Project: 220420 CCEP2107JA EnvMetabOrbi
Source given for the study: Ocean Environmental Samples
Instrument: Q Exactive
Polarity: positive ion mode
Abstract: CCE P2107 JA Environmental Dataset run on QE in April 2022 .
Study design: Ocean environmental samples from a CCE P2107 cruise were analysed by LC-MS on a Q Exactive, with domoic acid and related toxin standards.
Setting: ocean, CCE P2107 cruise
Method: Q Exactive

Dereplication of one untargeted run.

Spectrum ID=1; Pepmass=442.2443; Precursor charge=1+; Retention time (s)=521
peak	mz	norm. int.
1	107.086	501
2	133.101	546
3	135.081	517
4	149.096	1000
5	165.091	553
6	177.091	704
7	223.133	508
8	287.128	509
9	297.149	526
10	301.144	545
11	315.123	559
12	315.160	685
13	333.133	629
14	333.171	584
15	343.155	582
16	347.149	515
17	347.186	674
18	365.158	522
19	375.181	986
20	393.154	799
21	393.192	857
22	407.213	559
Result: C22H36NO8+; most likely C22H32O8 as [M+NH4]+. No structure assigned.
Fragment ions: m/z 393.192 C21H29O7+ loss of CH7NO; m/z 375.181 C21H27O6+ loss of CH9NO2; m/z 347.186 C20H27O5+ loss of C2H9NO3; m/z 347.149 C19H23O6+ loss of C3H13NO2; m/z 343.155 C20H23O5+ loss of C2H13NO3; m/z 333.171 C19H25O5+ loss of C3H11NO3; m/z 315.160 C19H23O4+ loss of C3H13NO4; m/z 297.149 C19H21O3+ loss of C3H15NO5; m/z 223.133 C13H19O3+; m/z 177.091 C11H13O2+; m/z 165.091 C10H13O2+; m/z 149.096 C10H13O+; m/z 135.081 C9H11O+; m/z 133.101 C10H13+; m/z 107.086 C8H11+

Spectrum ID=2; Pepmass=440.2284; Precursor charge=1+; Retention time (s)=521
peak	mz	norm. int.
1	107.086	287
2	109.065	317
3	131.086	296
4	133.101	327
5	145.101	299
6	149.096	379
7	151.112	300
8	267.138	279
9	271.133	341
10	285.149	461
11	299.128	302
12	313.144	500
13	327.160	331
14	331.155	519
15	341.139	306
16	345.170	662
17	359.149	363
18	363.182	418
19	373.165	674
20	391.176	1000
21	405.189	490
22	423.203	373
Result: The ion is C22H34NO8+.
Fragment ions: m/z 423.203 C22H31O8+ loss of NH3; m/z 391.176 C21H27O7+ loss of CH7NO; m/z 373.165 C21H25O6+ loss of CH9NO2; m/z 363.182 C20H27O6+ loss of C2H7NO2; m/z 359.149 C20H23O6+ loss of C2H11NO2; m/z 345.170 C20H25O5+ loss of C2H9NO3; m/z 341.139 C20H21O5+ loss of C2H13NO3; m/z 331.155 C19H23O5+ loss of C3H11NO3; m/z 327.160 C20H23O4+ loss of C2H11NO4; m/z 313.144 C19H21O4+ loss of C3H13NO4; m/z 151.112 C10H15O+; m/z 149.096 C10H13O+; m/z 145.101 C11H13+; m/z 133.101 C10H13+; m/z 131.086 C10H11+; m/z 109.065 C7H9O+; m/z 107.086 C8H11+

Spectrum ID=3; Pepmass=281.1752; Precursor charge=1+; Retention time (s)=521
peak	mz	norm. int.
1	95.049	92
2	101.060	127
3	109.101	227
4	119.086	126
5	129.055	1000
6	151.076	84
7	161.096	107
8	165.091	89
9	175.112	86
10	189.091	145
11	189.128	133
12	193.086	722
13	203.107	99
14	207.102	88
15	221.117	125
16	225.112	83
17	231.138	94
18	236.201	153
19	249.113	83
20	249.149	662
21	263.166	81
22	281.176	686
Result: The ion is C16H25O4+.
Fragment ions: m/z 281.176 C16H25O4+ precursor; m/z 249.149 C15H21O3+ loss of CH4O; m/z 231.138 C15H19O2+ loss of CH6O2; m/z 225.112 C12H17O4+ loss of C4H8; m/z 221.117 C13H17O3+ loss of C3H8O; m/z 207.102 C12H15O3+ loss of C4H10O; m/z 203.107 C13H15O2+ loss of C3H10O2; m/z 193.086 C11H13O3+ loss of C5H12O; m/z 189.128 C13H17O+ loss of C3H8O3; m/z 175.112 C12H15O+ loss of C4H10O3; m/z 165.091 C10H13O2+ loss of C6H12O2; m/z 161.096 C11H13O+ loss of C5H12O3; m/z 151.076 C9H11O2+ loss of C7H14O2; m/z 129.055 C6H9O3+ loss of C10H16O; m/z 119.086 C9H11+ loss of C7H14O4; m/z 109.101 C8H13+ loss of C8H12O4; m/z 101.060 C5H9O2+ loss of C11H16O2; m/z 95.049 C6H7O+ loss of C10H18O3

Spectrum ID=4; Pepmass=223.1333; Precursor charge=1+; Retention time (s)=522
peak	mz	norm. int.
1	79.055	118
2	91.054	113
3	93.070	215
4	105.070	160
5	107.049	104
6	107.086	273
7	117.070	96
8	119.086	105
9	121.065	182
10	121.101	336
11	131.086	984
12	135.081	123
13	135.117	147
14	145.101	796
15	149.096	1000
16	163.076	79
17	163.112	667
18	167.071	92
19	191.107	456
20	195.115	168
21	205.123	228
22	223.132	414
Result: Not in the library, but it fragments like Methyl jasmonate (CCC=CCC1C(=O)CCC1CC(=O)OC) offset by -2.0157 = -H2. So [M+H]+ of C13H18O3. Suggests two fewer hydrogens (one more ring or double bond). The link is tentative. Possibly an in-source product of 1.
Fragment ions: m/z 223.132 C13H19O3+ precursor; m/z 205.123 C13H17O2+ loss of H2O; m/z 191.107 C12H15O2+ loss of CH4O; m/z 167.071 C9H11O3+ loss of C4H8; m/z 163.112 C11H15O+ loss of C2H4O2; m/z 163.076 C10H11O2+ loss of C3H8O; m/z 149.096 C10H13O+ loss of C3H6O2; m/z 145.101 C11H13+ loss of C2H6O3; m/z 131.086 C10H11+ loss of C3H8O3; m/z 121.101 C9H13+ loss of C4H6O3; m/z 121.065 C8H9O+ loss of C5H10O2; m/z 119.086 C9H11+ loss of C4H8O3; m/z 117.070 C9H9+ loss of C4H10O3; m/z 107.086 C8H11+ loss of C5H8O3; m/z 107.049 C7H7O+ loss of C6H12O2; m/z 105.070 C8H9+ loss of C5H10O3; m/z 93.070 C7H9+ loss of C6H10O3; m/z 91.054 C7H7+ loss of C6H12O3; m/z 79.055 C6H7+ loss of C7H12O3

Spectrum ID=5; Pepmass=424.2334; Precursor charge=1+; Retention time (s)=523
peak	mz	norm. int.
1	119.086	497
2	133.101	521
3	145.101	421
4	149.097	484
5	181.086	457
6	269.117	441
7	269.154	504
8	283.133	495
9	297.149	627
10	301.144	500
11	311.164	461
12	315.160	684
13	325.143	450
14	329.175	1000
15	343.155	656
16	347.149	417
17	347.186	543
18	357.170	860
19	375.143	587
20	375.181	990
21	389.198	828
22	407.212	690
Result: C22H34NO7+; most likely C22H30O7 as [M+NH4]+. No structure assigned.
Fragment ions: m/z 375.181 C21H27O6+ loss of CH7NO; m/z 357.170 C21H25O5+ loss of CH9NO2; m/z 347.186 C20H27O5+ loss of C2H7NO2; m/z 347.149 C19H23O6+ loss of C3H11NO; m/z 343.155 C20H23O5+ loss of C2H11NO2; m/z 329.175 C20H25O4+ loss of C2H9NO3; m/z 325.143 C20H21O4+ loss of C2H13NO3; m/z 315.160 C19H23O4+ loss of C3H11NO3; m/z 311.164 C20H23O3+ loss of C2H11NO4; m/z 297.149 C19H21O3+ loss of C3H13NO4; m/z 181.086 C10H13O3+; m/z 149.097 C10H13O+; m/z 145.101 C11H13+; m/z 133.101 C10H13+; m/z 119.086 C9H11+

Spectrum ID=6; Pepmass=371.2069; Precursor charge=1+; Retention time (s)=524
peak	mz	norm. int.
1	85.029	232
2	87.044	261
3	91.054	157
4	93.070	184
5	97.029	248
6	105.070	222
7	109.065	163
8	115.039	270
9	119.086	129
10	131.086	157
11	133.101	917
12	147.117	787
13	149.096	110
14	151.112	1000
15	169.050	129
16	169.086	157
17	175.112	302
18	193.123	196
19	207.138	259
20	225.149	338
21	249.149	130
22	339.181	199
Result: The ion is C19H31O7+.
Fragment ions: m/z 339.181 C18H27O6+ loss of CH4O; m/z 249.149 C15H21O3+ loss of C4H10O4; m/z 225.149 C13H21O3+ loss of C6H10O4; m/z 207.138 C13H19O2+ loss of C6H12O5; m/z 193.123 C12H17O2+ loss of C7H14O5; m/z 175.112 C12H15O+ loss of C7H16O6; m/z 169.086 C9H13O3+; m/z 169.050 C8H9O4+; m/z 151.112 C10H15O+; m/z 149.096 C10H13O+; m/z 147.117 C11H15+; m/z 133.101 C10H13+; m/z 131.086 C10H11+; m/z 119.086 C9H11+; m/z 115.039 C5H7O3+; m/z 109.065 C7H9O+; m/z 105.070 C8H9+; m/z 97.029 C5H5O2+; m/z 93.070 C7H9+; m/z 91.054 C7H7+; m/z 87.044 C4H7O2+; m/z 85.029 C4H5O2+

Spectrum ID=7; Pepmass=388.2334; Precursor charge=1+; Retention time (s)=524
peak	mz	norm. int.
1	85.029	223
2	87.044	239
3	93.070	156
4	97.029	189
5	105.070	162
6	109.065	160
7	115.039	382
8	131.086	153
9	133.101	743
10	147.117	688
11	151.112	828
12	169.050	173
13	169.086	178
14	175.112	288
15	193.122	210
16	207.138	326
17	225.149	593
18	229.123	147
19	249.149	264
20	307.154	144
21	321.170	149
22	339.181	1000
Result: C19H34NO7+; most likely C19H30O7 as [M+NH4]+. No structure assigned.
Fragment ions: m/z 339.181 C18H27O6+ loss of CH7NO; m/z 321.170 C18H25O5+ loss of CH9NO2; m/z 307.154 C17H23O5+ loss of C2H11NO2; m/z 225.149 C13H21O3+ loss of C6H13NO4; m/z 207.138 C13H19O2+ loss of C6H15NO5; m/z 193.122 C12H17O2+ loss of C7H17NO5; m/z 175.112 C12H15O+; m/z 169.086 C9H13O3+; m/z 169.050 C8H9O4+; m/z 151.112 C10H15O+; m/z 147.117 C11H15+; m/z 133.101 C10H13+; m/z 131.086 C10H11+; m/z 115.039 C5H7O3+; m/z 109.065 C7H9O+; m/z 105.070 C8H9+; m/z 97.029 C5H5O2+; m/z 93.070 C7H9+; m/z 87.044 C4H7O2+; m/z 85.029 C4H5O2+

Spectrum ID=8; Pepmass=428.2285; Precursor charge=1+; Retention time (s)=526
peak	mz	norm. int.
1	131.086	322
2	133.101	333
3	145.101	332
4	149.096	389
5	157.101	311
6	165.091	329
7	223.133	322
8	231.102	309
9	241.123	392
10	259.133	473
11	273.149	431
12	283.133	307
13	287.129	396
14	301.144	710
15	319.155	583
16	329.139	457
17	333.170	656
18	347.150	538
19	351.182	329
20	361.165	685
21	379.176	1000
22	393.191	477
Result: C21H34NO8+; most likely C21H30O8 as [M+NH4]+. No structure assigned.
Fragment ions: m/z 393.191 C21H29O7+ loss of H2O + NH3; m/z 379.176 C20H27O7+ loss of CH7NO; m/z 361.165 C20H25O6+ loss of CH9NO2; m/z 347.150 C19H23O6+ loss of C2H11NO2; m/z 333.170 C19H25O5+ loss of C2H9NO3; m/z 329.139 C19H21O5+ loss of C2H13NO3; m/z 319.155 C18H23O5+ loss of C3H11NO3; m/z 301.144 C18H21O4+ loss of C3H13NO4; m/z 283.133 C18H19O3+ loss of C3H15NO5; m/z 231.102 C14H15O3+ loss of C7H19NO5; m/z 223.133 C13H19O3+; m/z 165.091 C10H13O2+; m/z 157.101 C12H13+; m/z 149.096 C10H13O+; m/z 145.101 C11H13+; m/z 133.101 C10H13+; m/z 131.086 C10H11+

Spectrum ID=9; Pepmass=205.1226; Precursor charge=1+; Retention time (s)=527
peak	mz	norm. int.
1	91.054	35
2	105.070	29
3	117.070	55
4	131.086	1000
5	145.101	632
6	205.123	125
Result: The ion is C13H17O2+.
Fragment ions: m/z 205.123 C13H17O2+ precursor; m/z 145.101 C11H13+ loss of C2H4O2; m/z 131.086 C10H11+ loss of C3H6O2; m/z 117.070 C9H9+ loss of C4H8O2

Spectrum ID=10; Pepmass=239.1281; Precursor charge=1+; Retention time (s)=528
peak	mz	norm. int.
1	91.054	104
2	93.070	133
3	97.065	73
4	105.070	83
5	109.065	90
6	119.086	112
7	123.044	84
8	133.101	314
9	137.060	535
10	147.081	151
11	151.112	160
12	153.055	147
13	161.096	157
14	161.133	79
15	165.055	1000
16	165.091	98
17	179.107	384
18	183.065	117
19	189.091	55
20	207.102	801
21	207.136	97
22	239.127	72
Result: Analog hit: Methyl jasmonate | CCC=CCC1C(=O)CCC1CC(=O)OC | [M+H]+ | delta +13.9793 | +O -H2. Formula C13H18O4, [M+H]+. Treat the relationship as a lead only.
Fragment ions: m/z 239.127 C13H19O4+ precursor; m/z 207.102 C12H15O3+ loss of CH4O; m/z 189.091 C12H13O2+ loss of CH6O2; m/z 183.065 C9H11O4+ loss of C4H8; m/z 179.107 C11H15O2+ loss of C2H4O2; m/z 165.091 C10H13O2+ loss of C3H6O2; m/z 165.055 C9H9O3+ loss of C4H10O; m/z 161.133 C12H17+ loss of CH2O4; m/z 161.096 C11H13O+ loss of C2H6O3; m/z 151.112 C10H15O+ loss of C3H4O3; m/z 147.081 C10H11O+ loss of C3H8O3; m/z 137.060 C8H9O2+ loss of C5H10O2; m/z 133.101 C10H13+ loss of C3H6O4; m/z 123.044 C7H7O2+ loss of C6H12O2; m/z 119.086 C9H11+ loss of C4H8O4; m/z 109.065 C7H9O+ loss of C6H10O3; m/z 105.070 C8H9+ loss of C5H10O4; m/z 97.065 C6H9O+ loss of C7H10O3; m/z 93.070 C7H9+ loss of C6H10O4; m/z 91.054 C7H7+ loss of C6H12O4

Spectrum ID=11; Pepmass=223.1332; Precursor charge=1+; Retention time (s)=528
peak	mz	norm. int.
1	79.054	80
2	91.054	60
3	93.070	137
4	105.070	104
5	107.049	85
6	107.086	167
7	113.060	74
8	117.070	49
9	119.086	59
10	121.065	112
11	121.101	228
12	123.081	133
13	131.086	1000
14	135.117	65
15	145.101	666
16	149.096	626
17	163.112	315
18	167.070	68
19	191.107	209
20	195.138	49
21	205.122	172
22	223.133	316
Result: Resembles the [M+H]+ spectrum of Methyl jasmonate (CCC=CCC1C(=O)CCC1CC(=O)OC, m/z 225.1485); the precursor differs by -H2. So [M+H]+ of C13H18O3. Likely change: two fewer hydrogens (one more ring or double bond). The scaffold is a hypothesis. Co-elutes with 8, which gives this ion as a fragment: possibly formed in the source.
Fragment ions: m/z 223.133 C13H19O3+ precursor; m/z 205.122 C13H17O2+ loss of H2O; m/z 195.138 C12H19O2+ loss of CO; m/z 191.107 C12H15O2+ loss of CH4O; m/z 167.070 C9H11O3+ loss of C4H8; m/z 163.112 C11H15O+ loss of C2H4O2; m/z 149.096 C10H13O+ loss of C3H6O2; m/z 145.101 C11H13+ loss of C2H6O3; m/z 131.086 C10H11+ loss of C3H8O3; m/z 123.081 C8H11O+ loss of C5H8O2; m/z 121.101 C9H13+ loss of C4H6O3; m/z 121.065 C8H9O+ loss of C5H10O2; m/z 119.086 C9H11+ loss of C4H8O3; m/z 117.070 C9H9+ loss of C4H10O3; m/z 107.086 C8H11+ loss of C5H8O3; m/z 107.049 C7H7O+ loss of C6H12O2; m/z 105.070 C8H9+ loss of C5H10O3; m/z 93.070 C7H9+ loss of C6H10O3; m/z 91.054 C7H7+ loss of C6H12O3; m/z 79.054 C6H7+ loss of C7H12O3

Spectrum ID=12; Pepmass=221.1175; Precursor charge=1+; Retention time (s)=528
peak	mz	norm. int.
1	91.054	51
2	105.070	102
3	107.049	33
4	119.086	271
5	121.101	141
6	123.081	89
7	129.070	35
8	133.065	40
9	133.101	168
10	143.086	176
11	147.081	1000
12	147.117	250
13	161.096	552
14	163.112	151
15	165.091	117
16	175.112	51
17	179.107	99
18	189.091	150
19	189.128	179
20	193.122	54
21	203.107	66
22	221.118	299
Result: The ion is C13H17O3+.
Fragment ions: m/z 221.118 C13H17O3+ precursor; m/z 203.107 C13H15O2+ loss of H2O; m/z 193.122 C12H17O2+ loss of CO; m/z 189.091 C12H13O2+ loss of CH4O; m/z 179.107 C11H15O2+ loss of C2H2O; m/z 175.112 C12H15O+ loss of CH2O2; m/z 165.091 C10H13O2+ loss of C3H4O; m/z 163.112 C11H15O+ loss of C2H2O2; m/z 161.096 C11H13O+ loss of C2H4O2; m/z 147.117 C11H15+ loss of C2H2O3; m/z 147.081 C10H11O+ loss of C3H6O2; m/z 143.086 C11H11+ loss of C2H6O3; m/z 133.101 C10H13+ loss of C3H4O3; m/z 123.081 C8H11O+ loss of C5H6O2; m/z 121.101 C9H13+ loss of C4H4O3; m/z 119.086 C9H11+ loss of C4H6O3; m/z 105.070 C8H9+ loss of C5H8O3; m/z 91.054 C7H7+ loss of C6H10O3

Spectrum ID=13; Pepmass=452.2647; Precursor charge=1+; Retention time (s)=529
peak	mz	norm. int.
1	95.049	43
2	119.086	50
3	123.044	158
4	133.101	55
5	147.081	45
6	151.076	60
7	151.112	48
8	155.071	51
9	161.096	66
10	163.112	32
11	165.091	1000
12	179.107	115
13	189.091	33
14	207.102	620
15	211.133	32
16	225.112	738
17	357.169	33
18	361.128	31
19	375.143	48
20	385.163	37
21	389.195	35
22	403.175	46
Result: C24H38NO7+; most likely C24H34O7 as [M+NH4]+. No structure assigned.
Fragment ions: m/z 225.112 C12H17O4+; m/z 207.102 C12H15O3+; m/z 179.107 C11H15O2+; m/z 165.091 C10H13O2+; m/z 161.096 C11H13O+; m/z 155.071 C8H11O3+; m/z 151.112 C10H15O+; m/z 151.076 C9H11O2+; m/z 147.081 C10H11O+; m/z 133.101 C10H13+; m/z 123.044 C7H7O2+; m/z 119.086 C9H11+; m/z 95.049 C6H7O+

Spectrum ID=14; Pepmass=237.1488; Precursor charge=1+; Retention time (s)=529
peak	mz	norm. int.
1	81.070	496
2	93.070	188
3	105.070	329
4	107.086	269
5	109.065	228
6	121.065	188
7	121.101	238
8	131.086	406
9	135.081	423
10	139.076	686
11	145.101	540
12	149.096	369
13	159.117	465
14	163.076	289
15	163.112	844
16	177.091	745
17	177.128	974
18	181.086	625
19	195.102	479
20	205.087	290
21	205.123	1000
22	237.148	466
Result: The ion is C14H21O3+.
Fragment ions: m/z 237.148 C14H21O3+ precursor; m/z 205.123 C13H17O2+ loss of CH4O; m/z 195.102 C11H15O3+ loss of C3H6; m/z 181.086 C10H13O3+ loss of C4H8; m/z 177.128 C12H17O+ loss of C2H4O2; m/z 177.091 C11H13O2+ loss of C3H8O; m/z 163.112 C11H15O+ loss of C3H6O2; m/z 163.076 C10H11O2+ loss of C4H10O; m/z 159.117 C12H15+ loss of C2H6O3; m/z 149.096 C10H13O+ loss of C4H8O2; m/z 145.101 C11H13+ loss of C3H8O3; m/z 139.076 C8H11O2+ loss of C6H10O; m/z 135.081 C9H11O+ loss of C5H10O2; m/z 131.086 C10H11+ loss of C4H10O3; m/z 121.101 C9H13+ loss of C5H8O3; m/z 121.065 C8H9O+ loss of C6H12O2; m/z 109.065 C7H9O+ loss of C7H12O2; m/z 107.086 C8H11+ loss of C6H10O3; m/z 105.070 C8H9+ loss of C6H12O3; m/z 93.070 C7H9+ loss of C7H12O3; m/z 81.070 C6H9+ loss of C8H12O3

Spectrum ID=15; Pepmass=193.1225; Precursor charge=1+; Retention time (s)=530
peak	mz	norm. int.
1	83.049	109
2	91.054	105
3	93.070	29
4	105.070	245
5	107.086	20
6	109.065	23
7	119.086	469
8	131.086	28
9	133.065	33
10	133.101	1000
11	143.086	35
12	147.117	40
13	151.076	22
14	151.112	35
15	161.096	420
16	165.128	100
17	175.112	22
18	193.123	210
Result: The ion is C12H17O2+. Possibly formed in the source.
Fragment ions: m/z 193.123 C12H17O2+ precursor; m/z 165.128 C11H17O+ loss of CO; m/z 161.096 C11H13O+ loss of CH4O; m/z 133.101 C10H13+ loss of C2H4O2; m/z 119.086 C9H11+ loss of C3H6O2; m/z 105.070 C8H9+ loss of C4H8O2; m/z 91.054 C7H7+ loss of C5H10O2; m/z 83.049 C5H7O+ loss of C7H10O

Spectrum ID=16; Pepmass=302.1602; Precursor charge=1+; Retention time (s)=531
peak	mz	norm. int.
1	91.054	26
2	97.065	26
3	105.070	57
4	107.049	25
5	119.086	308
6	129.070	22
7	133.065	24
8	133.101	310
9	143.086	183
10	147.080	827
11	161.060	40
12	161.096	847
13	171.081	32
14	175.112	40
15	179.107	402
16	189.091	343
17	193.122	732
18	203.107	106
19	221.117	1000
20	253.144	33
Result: C14H24NO6+; most likely C14H20O6 as [M+NH4]+. No structure assigned.
Fragment ions: m/z 221.117 C13H17O3+ loss of CH7NO3; m/z 203.107 C13H15O2+ loss of CH9NO4; m/z 193.122 C12H17O2+ loss of C2H7NO4; m/z 189.091 C12H13O2+ loss of C2H11NO4; m/z 179.107 C11H15O2+ loss of C3H9NO4; m/z 175.112 C12H15O+ loss of C2H9NO5; m/z 161.096 C11H13O+ loss of C3H11NO5; m/z 161.060 C10H9O2+ loss of C4H15NO4; m/z 147.080 C10H11O+ loss of C4H13NO5; m/z 143.086 C11H11+ loss of C3H13NO6; m/z 133.101 C10H13+ loss of C4H11NO6; m/z 119.086 C9H11+ loss of C5H13NO6; m/z 105.070 C8H9+ loss of C6H15NO6

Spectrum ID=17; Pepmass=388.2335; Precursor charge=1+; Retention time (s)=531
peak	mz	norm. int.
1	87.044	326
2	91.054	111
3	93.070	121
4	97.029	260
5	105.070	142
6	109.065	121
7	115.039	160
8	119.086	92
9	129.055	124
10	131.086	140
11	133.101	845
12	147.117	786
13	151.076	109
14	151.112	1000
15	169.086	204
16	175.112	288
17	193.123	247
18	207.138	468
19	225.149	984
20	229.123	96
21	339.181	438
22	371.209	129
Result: C19H34NO7+; most likely C19H30O7 as [M+NH4]+. No structure assigned.
Fragment ions: m/z 339.181 C18H27O6+ loss of CH7NO; m/z 225.149 C13H21O3+ loss of C6H13NO4; m/z 207.138 C13H19O2+ loss of C6H15NO5; m/z 193.123 C12H17O2+ loss of C7H17NO5; m/z 175.112 C12H15O+; m/z 169.086 C9H13O3+; m/z 151.112 C10H15O+; m/z 151.076 C9H11O2+; m/z 147.117 C11H15+; m/z 133.101 C10H13+; m/z 131.086 C10H11+; m/z 129.055 C6H9O3+; m/z 119.086 C9H11+; m/z 115.039 C5H7O3+; m/z 109.065 C7H9O+; m/z 105.070 C8H9+; m/z 97.029 C5H5O2+; m/z 93.070 C7H9+; m/z 91.054 C7H7+; m/z 87.044 C4H7O2+

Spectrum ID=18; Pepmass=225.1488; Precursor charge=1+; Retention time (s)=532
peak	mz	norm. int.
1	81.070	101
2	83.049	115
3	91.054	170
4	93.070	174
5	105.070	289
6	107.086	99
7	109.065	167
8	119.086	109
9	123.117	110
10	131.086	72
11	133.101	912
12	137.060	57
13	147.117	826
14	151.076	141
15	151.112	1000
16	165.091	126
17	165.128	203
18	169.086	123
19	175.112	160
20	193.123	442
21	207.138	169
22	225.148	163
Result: The ion is C13H21O3+. Co-elutes with 17, which gives this ion as a fragment: possibly formed in the source.
Fragment ions: m/z 225.148 C13H21O3+ precursor; m/z 207.138 C13H19O2+ loss of H2O; m/z 193.123 C12H17O2+ loss of CH4O; m/z 175.112 C12H15O+ loss of CH6O2; m/z 169.086 C9H13O3+ loss of C4H8; m/z 165.128 C11H17O+ loss of C2H4O2; m/z 165.091 C10H13O2+ loss of C3H8O; m/z 151.112 C10H15O+ loss of C3H6O2; m/z 151.076 C9H11O2+ loss of C4H10O; m/z 147.117 C11H15+ loss of C2H6O3; m/z 137.060 C8H9O2+ loss of C5H12O; m/z 133.101 C10H13+ loss of C3H8O3; m/z 131.086 C10H11+ loss of C3H10O3; m/z 123.117 C9H15+ loss of C4H6O3; m/z 119.086 C9H11+ loss of C4H10O3; m/z 109.065 C7H9O+ loss of C6H12O2; m/z 107.086 C8H11+ loss of C5H10O3; m/z 105.070 C8H9+ loss of C5H12O3; m/z 93.070 C7H9+ loss of C6H12O3; m/z 91.054 C7H7+ loss of C6H14O3; m/z 83.049 C5H7O+ loss of C8H14O2; m/z 81.070 C6H9+ loss of C7H12O3

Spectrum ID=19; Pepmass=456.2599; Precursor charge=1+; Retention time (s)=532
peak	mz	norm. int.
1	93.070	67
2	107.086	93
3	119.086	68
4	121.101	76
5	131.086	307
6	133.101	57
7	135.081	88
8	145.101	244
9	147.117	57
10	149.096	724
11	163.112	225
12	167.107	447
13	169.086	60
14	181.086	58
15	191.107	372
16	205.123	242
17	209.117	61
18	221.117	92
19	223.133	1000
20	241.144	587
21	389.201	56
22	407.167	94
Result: C23H38NO8+; most likely C23H34O8 as [M+NH4]+. No structure assigned.
Fragment ions: m/z 241.144 C13H21O4+; m/z 223.133 C13H19O3+; m/z 221.117 C13H17O3+; m/z 209.117 C12H17O3+; m/z 205.123 C13H17O2+; m/z 191.107 C12H15O2+; m/z 181.086 C10H13O3+; m/z 169.086 C9H13O3+; m/z 167.107 C10H15O2+; m/z 163.112 C11H15O+; m/z 149.096 C10H13O+; m/z 147.117 C11H15+; m/z 145.101 C11H13+; m/z 135.081 C9H11O+; m/z 133.101 C10H13+; m/z 131.086 C10H11+; m/z 121.101 C9H13+; m/z 119.086 C9H11+; m/z 107.086 C8H11+; m/z 93.070 C7H9+

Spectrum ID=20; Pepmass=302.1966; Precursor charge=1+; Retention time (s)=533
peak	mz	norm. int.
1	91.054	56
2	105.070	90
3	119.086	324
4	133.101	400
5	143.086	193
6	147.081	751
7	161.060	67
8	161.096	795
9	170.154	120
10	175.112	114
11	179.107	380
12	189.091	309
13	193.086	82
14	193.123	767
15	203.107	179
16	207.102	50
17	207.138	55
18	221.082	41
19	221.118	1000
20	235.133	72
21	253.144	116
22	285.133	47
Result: C15H28NO5+; most likely C15H24O5 as [M+NH4]+. No structure assigned.
Fragment ions: m/z 253.144 C14H21O4+ loss of CH7NO; m/z 235.133 C14H19O3+ loss of CH9NO2; m/z 221.118 C13H17O3+ loss of C2H11NO2; m/z 207.138 C13H19O2+ loss of C2H9NO3; m/z 207.102 C12H15O3+ loss of C3H13NO2; m/z 203.107 C13H15O2+ loss of C2H13NO3; m/z 193.123 C12H17O2+ loss of C3H11NO3; m/z 189.091 C12H13O2+ loss of C3H15NO3; m/z 175.112 C12H15O+ loss of C3H13NO4; m/z 170.154 C10H20NO+ loss of C5H8O4; m/z 161.096 C11H13O+ loss of C4H15NO4; m/z 161.060 C10H9O2+ loss of C5H19NO3; m/z 147.081 C10H11O+ loss of C5H17NO4; m/z 143.086 C11H11+ loss of C4H17NO5; m/z 133.101 C10H13+ loss of C5H15NO5; m/z 119.086 C9H11+ loss of C6H17NO5; m/z 105.070 C8H9+ loss of C7H19NO5; m/z 91.054 C7H7+
Ranked candidates for C15H24O5 [M+NH4]+: methyl (5Z,8E)-8-acetyl-10,10-dimethoxydeca-5,8-dienoate, COC(=O)CCCC=CCC(=CC(OC)OC)C(C)=O, p=0.10; not listed, p=0.90

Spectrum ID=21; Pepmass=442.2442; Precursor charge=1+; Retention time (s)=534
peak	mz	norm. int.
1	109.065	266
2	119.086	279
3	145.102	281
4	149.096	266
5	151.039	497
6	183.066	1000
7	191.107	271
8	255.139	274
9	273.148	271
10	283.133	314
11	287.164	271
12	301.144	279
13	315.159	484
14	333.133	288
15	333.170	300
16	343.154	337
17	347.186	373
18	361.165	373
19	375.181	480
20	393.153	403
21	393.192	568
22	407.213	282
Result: The ion is C22H36NO8+.
Fragment ions: m/z 393.192 C21H29O7+ loss of CH7NO; m/z 375.181 C21H27O6+ loss of CH9NO2; m/z 361.165 C20H25O6+ loss of C2H11NO2; m/z 347.186 C20H27O5+ loss of C2H9NO3; m/z 343.154 C20H23O5+ loss of C2H13NO3; m/z 333.170 C19H25O5+ loss of C3H11NO3; m/z 315.159 C19H23O4+ loss of C3H13NO4; m/z 191.107 C12H15O2+; m/z 183.066 C9H11O4+; m/z 151.039 C8H7O3+; m/z 149.096 C10H13O+; m/z 145.102 C11H13+; m/z 119.086 C9H11+; m/z 109.065 C7H9O+

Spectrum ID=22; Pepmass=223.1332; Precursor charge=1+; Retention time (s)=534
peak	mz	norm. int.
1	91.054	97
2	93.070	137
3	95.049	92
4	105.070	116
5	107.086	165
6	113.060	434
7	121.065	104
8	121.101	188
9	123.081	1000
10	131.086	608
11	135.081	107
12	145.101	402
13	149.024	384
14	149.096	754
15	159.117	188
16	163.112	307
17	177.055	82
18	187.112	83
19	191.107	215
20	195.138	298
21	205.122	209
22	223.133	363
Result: The ion is C13H19O3+.
Fragment ions: m/z 223.133 C13H19O3+ precursor; m/z 205.122 C13H17O2+ loss of H2O; m/z 195.138 C12H19O2+ loss of CO; m/z 191.107 C12H15O2+ loss of CH4O; m/z 187.112 C13H15O+ loss of 2 H2O; m/z 163.112 C11H15O+ loss of C2H4O2; m/z 159.117 C12H15+ loss of CH2O2 + H2O; m/z 149.096 C10H13O+ loss of C3H6O2; m/z 145.101 C11H13+ loss of C2H6O3; m/z 135.081 C9H11O+ loss of C4H8O2; m/z 131.086 C10H11+ loss of C3H8O3; m/z 123.081 C8H11O+ loss of C5H8O2; m/z 121.101 C9H13+ loss of C4H6O3; m/z 121.065 C8H9O+ loss of C5H10O2; m/z 113.060 C6H9O2+ loss of C7H10O; m/z 107.086 C8H11+ loss of C5H8O3; m/z 105.070 C8H9+ loss of C5H10O3; m/z 95.049 C6H7O+ loss of C7H12O2; m/z 93.070 C7H9+ loss of C6H10O3; m/z 91.054 C7H7+ loss of C6H12O3

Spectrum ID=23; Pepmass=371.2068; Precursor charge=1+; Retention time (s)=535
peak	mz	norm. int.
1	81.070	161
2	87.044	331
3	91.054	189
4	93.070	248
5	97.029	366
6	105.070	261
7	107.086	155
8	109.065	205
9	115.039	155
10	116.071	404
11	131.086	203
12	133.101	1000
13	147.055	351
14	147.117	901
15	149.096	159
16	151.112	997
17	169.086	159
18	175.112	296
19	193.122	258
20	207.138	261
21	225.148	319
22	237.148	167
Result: C19H31O7+; most likely C19H30O7 as [M+H]+. No structure assigned.
Fragment ions: m/z 225.148 C13H21O3+ loss of C6H10O4; m/z 207.138 C13H19O2+ loss of C6H12O5; m/z 193.122 C12H17O2+ loss of C7H14O5; m/z 175.112 C12H15O+ loss of C7H16O6; m/z 169.086 C9H13O3+; m/z 151.112 C10H15O+; m/z 149.096 C10H13O+; m/z 147.117 C11H15+; m/z 133.101 C10H13+; m/z 131.086 C10H11+; m/z 115.039 C5H7O3+; m/z 109.065 C7H9O+; m/z 107.086 C8H11+; m/z 105.070 C8H9+; m/z 97.029 C5H5O2+; m/z 93.070 C7H9+; m/z 91.054 C7H7+; m/z 87.044 C4H7O2+; m/z 81.070 C6H9+

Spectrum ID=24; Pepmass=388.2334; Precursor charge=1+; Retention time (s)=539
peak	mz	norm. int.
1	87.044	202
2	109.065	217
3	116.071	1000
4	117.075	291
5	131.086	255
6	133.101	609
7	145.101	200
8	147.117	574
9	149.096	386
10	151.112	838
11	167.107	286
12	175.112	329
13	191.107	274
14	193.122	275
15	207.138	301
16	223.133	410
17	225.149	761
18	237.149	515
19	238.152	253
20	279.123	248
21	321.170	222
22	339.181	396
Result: The ion is C19H34NO7+.
Fragment ions: m/z 339.181 C18H27O6+ loss of CH7NO; m/z 321.170 C18H25O5+ loss of CH9NO2; m/z 237.149 C14H21O3+ loss of C5H13NO4; m/z 225.149 C13H21O3+ loss of C6H13NO4; m/z 223.133 C13H19O3+ loss of C6H15NO4; m/z 207.138 C13H19O2+ loss of C6H15NO5; m/z 193.122 C12H17O2+ loss of C7H17NO5; m/z 191.107 C12H15O2+ loss of C7H19NO5; m/z 175.112 C12H15O+; m/z 167.107 C10H15O2+; m/z 151.112 C10H15O+; m/z 149.096 C10H13O+; m/z 147.117 C11H15+; m/z 145.101 C11H13+; m/z 133.101 C10H13+; m/z 131.086 C10H11+; m/z 109.065 C7H9O+; m/z 87.044 C4H7O2+

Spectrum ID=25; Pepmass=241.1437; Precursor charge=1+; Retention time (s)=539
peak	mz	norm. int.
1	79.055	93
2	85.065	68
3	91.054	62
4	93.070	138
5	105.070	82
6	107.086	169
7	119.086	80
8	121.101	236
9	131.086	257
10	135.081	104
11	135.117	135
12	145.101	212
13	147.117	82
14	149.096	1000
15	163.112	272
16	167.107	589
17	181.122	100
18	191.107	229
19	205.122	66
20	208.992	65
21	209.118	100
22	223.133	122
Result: The ion is C13H21O4+.
Fragment ions: m/z 223.133 C13H19O3+ loss of H2O; m/z 209.118 C12H17O3+ loss of CH4O; m/z 205.122 C13H17O2+ loss of 2 H2O; m/z 191.107 C12H15O2+ loss of CH6O2; m/z 181.122 C11H17O2+ loss of C2H4O2; m/z 167.107 C10H15O2+ loss of C3H6O2; m/z 163.112 C11H15O+ loss of C2H6O3; m/z 149.096 C10H13O+ loss of C3H8O3; m/z 147.117 C11H15+ loss of C2H6O4; m/z 145.101 C11H13+ loss of C2H8O4; m/z 135.117 C10H15+ loss of C3H6O4; m/z 135.081 C9H11O+ loss of C4H10O3; m/z 131.086 C10H11+ loss of C3H10O4; m/z 121.101 C9H13+ loss of C4H8O4; m/z 119.086 C9H11+ loss of C4H10O4; m/z 107.086 C8H11+ loss of C5H10O4; m/z 105.070 C8H9+ loss of C5H12O4; m/z 93.070 C7H9+ loss of C6H12O4; m/z 91.054 C7H7+ loss of C6H14O4; m/z 85.065 C5H9O+ loss of C8H12O3; m/z 79.055 C6H7+ loss of C7H14O4
